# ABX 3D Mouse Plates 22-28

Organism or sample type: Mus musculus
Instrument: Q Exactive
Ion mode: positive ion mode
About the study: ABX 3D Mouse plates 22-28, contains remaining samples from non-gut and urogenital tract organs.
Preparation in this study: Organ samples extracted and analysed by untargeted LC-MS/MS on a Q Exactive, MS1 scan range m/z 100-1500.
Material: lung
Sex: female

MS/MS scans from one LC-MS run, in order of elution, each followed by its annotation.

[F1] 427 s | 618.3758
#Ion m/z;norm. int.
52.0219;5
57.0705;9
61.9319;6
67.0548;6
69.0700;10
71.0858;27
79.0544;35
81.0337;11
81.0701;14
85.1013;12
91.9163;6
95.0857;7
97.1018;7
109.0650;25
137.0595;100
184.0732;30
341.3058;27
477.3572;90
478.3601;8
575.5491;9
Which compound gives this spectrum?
Ion formula C31H57NO9P+; adduct and structure open. Class: Glycerophospholipids.

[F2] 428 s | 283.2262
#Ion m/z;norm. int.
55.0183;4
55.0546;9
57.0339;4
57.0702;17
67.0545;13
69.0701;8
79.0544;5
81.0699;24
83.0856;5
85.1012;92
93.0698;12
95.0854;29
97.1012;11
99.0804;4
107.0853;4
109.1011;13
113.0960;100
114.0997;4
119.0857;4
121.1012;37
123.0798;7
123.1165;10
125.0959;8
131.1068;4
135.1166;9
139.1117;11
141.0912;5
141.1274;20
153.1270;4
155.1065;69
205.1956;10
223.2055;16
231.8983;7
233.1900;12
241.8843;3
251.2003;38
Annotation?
Peaks explained: 155.1065 C9H15O2+, 113.0960 C7H13O+, 85.1012 C6H13+. Ion formula C17H31O3+; adduct and structure open.

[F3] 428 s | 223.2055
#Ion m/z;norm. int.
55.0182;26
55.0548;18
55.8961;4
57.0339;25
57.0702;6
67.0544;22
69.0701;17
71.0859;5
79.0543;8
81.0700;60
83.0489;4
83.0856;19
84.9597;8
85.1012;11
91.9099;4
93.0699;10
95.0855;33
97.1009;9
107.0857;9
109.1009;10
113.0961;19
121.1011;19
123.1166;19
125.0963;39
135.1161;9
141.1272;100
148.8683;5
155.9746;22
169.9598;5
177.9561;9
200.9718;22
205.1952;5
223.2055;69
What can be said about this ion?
Assigned ions: 141.1272 C9H17O+, 81.0700 C6H9+. Ion formula C15H27O+; adduct and structure open.

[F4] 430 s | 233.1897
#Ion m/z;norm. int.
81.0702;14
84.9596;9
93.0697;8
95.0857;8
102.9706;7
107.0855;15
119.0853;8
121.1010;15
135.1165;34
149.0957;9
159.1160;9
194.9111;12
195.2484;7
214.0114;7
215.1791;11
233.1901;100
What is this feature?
Peaks explained: 215.1791 C16H23+, 159.1160 C12H15+, 135.1165 C10H15+, 121.1010 C9H13+, 107.0855 C8H11+, 81.0702 C6H9+. Ion formula C16H25O+; adduct and structure open.

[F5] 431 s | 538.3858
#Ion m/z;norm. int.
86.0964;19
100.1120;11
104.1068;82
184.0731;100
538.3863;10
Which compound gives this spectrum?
Assigned ions: 184.0731 C5H15NO4P+, 104.1068 C5H14NO+, 86.0964 C5H12N+. Lipid: LPC 19:0 (C27H56NO7P, [M+H]+).
